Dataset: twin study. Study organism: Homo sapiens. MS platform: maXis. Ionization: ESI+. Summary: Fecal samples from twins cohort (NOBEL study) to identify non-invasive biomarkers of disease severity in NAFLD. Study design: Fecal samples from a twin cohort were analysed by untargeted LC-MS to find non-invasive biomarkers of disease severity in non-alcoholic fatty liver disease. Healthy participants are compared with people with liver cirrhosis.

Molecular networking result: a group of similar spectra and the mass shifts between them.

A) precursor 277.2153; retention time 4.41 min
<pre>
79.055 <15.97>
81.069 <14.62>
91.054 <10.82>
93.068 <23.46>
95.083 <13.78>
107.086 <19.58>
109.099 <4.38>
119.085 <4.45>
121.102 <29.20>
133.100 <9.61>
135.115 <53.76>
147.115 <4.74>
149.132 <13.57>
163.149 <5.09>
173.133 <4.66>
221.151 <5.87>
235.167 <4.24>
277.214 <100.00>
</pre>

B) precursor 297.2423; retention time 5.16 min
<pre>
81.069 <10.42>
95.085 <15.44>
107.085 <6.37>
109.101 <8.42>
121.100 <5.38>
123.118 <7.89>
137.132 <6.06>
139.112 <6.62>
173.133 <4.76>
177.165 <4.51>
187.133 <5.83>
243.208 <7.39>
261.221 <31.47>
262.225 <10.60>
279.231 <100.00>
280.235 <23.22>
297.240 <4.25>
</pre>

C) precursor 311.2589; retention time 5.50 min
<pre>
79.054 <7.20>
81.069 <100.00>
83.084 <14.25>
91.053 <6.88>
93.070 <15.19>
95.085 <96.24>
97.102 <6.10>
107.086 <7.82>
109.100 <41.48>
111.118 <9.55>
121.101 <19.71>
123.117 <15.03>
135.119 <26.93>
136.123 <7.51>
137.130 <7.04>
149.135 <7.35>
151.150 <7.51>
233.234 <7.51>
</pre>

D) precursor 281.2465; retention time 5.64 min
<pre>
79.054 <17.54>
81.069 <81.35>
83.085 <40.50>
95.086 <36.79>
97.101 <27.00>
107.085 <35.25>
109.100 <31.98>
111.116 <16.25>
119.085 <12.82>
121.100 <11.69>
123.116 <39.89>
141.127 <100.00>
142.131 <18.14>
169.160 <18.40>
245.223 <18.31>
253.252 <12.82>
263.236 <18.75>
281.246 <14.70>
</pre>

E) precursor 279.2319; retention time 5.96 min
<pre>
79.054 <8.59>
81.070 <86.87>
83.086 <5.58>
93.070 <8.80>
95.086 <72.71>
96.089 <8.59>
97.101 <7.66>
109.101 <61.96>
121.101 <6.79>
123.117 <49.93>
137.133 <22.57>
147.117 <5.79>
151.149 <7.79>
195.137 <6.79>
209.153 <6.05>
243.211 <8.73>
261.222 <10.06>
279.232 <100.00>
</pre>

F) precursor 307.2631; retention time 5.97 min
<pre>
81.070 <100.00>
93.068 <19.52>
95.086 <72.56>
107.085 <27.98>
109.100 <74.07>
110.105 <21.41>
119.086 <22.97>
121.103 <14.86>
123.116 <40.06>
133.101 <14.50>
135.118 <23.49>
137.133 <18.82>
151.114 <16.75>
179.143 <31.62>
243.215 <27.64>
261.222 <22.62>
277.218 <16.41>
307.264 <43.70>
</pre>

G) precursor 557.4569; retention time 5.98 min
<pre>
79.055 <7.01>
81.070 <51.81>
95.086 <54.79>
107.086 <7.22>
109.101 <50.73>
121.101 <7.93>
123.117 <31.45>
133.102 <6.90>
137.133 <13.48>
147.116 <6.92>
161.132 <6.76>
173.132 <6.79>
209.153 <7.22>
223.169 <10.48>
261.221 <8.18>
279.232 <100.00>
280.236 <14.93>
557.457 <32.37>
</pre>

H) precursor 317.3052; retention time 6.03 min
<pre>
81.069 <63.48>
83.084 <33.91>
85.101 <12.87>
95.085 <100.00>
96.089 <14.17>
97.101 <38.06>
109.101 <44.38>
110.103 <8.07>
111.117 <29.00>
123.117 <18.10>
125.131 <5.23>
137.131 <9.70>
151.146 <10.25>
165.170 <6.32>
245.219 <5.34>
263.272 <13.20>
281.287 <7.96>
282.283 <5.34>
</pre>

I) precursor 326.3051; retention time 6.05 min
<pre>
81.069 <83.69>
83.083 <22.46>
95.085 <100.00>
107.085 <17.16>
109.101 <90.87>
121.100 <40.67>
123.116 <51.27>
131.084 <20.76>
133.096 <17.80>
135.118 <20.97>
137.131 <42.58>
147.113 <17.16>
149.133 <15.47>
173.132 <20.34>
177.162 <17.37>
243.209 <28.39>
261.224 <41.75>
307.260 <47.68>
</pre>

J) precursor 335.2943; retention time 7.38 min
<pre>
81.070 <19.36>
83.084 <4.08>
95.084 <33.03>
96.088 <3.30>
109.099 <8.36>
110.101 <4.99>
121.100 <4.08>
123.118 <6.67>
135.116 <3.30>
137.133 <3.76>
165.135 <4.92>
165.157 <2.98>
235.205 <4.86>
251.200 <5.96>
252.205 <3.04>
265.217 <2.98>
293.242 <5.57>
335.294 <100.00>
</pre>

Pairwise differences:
E to F: +28.031, +C2H4
E to G: +278.225, +C18H30O2
A to E: +2.017, +H2
E to C: +32.027, +CH4O
E to I: +47.073, +C2H9N
E to J: +56.062, +C4H8
E to H: +38.073, +CH10O
E to D: +2.015, +H2
B to G: +260.215, +C18H28O

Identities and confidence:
E: C18H30O2, [M+H]+: FA 18:3 or an isomer (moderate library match). Double-bond position and branching are not determined. Co-elutes with G, which gives this ion as a fragment: possibly formed in the source.
F: The ion is C20H35O2+. Estimated probability 1.00.
G: The ion is C36H61O4+. Estimated probability 1.00.
A: The ion is C18H29O2+.
C: The ion is C19H35O3+.
I: The ion is C20H40NO2+. Estimated probability 0.98.
J: The ion is C22H39O2+. Estimated probability 0.99.
H: C19H41O3+; most likely C19H40O3 as [M+H]+. No structure assigned. Estimated probability 0.97.
D: The ion is C18H33O2+. Estimated probability 1.00.
B: The ion is C18H33O3+.
